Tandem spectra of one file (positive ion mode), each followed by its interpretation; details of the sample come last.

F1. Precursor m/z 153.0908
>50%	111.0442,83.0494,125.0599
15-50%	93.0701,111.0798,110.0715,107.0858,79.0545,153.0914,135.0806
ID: Best ion formula, uncertain: C9H13O2+. Confidence 0.78. RT = 8.7 min.
Peaks: 153.0914 C9H13O2+ (precursor); 125.0599 C7H9O2+ (C2H4 lost); 111.0798 C7H11O+ (C2H2O lost); 111.0442 C6H7O2+ (C3H6 lost); 107.0858 C8H11+ (CH2O2 lost); 93.0701 C7H9+ (C2H4O2 lost); 83.0494 C5H7O+ (C4H6O lost); 79.0545 C6H7+ (C3H6O2 lost)

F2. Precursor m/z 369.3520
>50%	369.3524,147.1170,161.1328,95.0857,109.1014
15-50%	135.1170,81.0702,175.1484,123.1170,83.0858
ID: Ion formula C27H45+; adduct and structure open. Likely class: Steroids and steroid derivatives. Confidence 1.00. RT = 8.7 min.
Peaks: 369.3524 C27H45+ (precursor); 175.1484 C13H19+ (C14H26 lost); 161.1328 C12H17+; 147.1170 C11H15+; 135.1170 C10H15+; 123.1170 C9H15+; 109.1014 C8H13+; 95.0857 C7H11+; 83.0858 C6H11+; 81.0702 C6H9+

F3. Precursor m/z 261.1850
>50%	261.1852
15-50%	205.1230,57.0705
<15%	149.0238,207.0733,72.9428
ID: Ion formula C17H25O2+; adduct and structure open. Confidence 0.93. RT = 8.8 min.
Peaks: 261.1852 C17H25O2+ (precursor); 205.1230 C13H17O2+ (C4H8 lost); 57.0705 C4H9+

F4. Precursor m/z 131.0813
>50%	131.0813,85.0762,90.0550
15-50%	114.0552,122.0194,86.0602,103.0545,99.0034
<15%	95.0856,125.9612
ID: Ion formula C5H11N2O2+; adduct and structure open. Likely class: Carboxylic acids and derivatives. Confidence 0.96. RT = 8.8 min.
Peaks: 131.0813 C5H11N2O2+ (precursor); 114.0552 C5H8NO2+ (NH3 lost); 90.0550 C3H8NO2+ (C2H3N lost); 86.0602 C4H8NO+ (CH3NO lost); 85.0762 C4H9N2+ (CH2O2 lost)

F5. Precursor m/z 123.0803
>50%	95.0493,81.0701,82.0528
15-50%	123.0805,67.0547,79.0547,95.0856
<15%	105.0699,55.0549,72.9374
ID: Ion formula C8H11O+; adduct and structure open. Confidence 0.98. RT = 8.8 min.
Peaks: 105.0699 C8H9+ (H2O lost); 95.0856 C7H11+ (CO lost); 95.0493 C6H7O+ (C2H4 lost); 81.0701 C6H9+ (C2H2O lost); 79.0547 C6H7+ (C2H4O lost); 67.0547 C5H7+ (C3H4O lost); 55.0549 C4H7+ (C4H4O lost)

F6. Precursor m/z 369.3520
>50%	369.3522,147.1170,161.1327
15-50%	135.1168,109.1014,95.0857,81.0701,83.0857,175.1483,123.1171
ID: Ion formula C27H45+; adduct and structure open. Likely class: Steroids and steroid derivatives. Confidence 1.00. RT = 8.9 min.
Peaks: 369.3522 C27H45+ (precursor); 175.1483 C13H19+ (C14H26 lost); 161.1327 C12H17+; 147.1170 C11H15+; 135.1168 C10H15+; 123.1171 C9H15+; 109.1014 C8H13+; 95.0857 C7H11+; 83.0857 C6H11+; 81.0701 C6H9+

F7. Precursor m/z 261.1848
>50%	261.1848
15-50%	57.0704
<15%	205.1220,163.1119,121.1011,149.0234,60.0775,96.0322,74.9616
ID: Ion formula C17H25O2+; adduct and structure open. Confidence 0.99. RT = 8.9 min.
Peaks: 261.1848 C17H25O2+ (precursor); 205.1220 C13H17O2+ (C4H8 lost); 163.1119 C11H15O+ (C6H10O lost); 57.0704 C4H9+
Candidates for C17H24O2 [M+H]+, with the chance of each: 3-(3,5-ditert-butyl-4-hydroxyphenyl)prop-2-enal, CC(C)(C)c1cc(C=CC=O)cc(C(C)(C)C)c1O 0.13; CC(=O)C=C1C=C(C(C)(C)C)C(=O)C(C(C)(C)C)=C1 0.04; not listed 0.83

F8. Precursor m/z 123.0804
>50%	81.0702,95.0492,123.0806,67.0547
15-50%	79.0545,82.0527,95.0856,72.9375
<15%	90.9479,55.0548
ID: Ion formula C8H11O+; adduct and structure open. Confidence 0.98. RT = 9.0 min.
Peaks: 95.0856 C7H11+ (CO lost); 95.0492 C6H7O+ (C2H4 lost); 81.0702 C6H9+ (C2H2O lost); 79.0545 C6H7+ (C2H4O lost); 67.0547 C5H7+ (C3H4O lost); 55.0548 C4H7+ (C4H4O lost)

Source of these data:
Organism: Homo sapiens
MS platform: Q Exactive
Study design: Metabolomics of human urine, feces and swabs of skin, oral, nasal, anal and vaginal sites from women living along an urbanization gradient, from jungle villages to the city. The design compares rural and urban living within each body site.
This injection: extract: ethanol-water (9:1); clinical group: healthy; method: C18 positive ESI, Q Exactive; material: oral cavity
Data set: Amerindians UrbanizationGradient
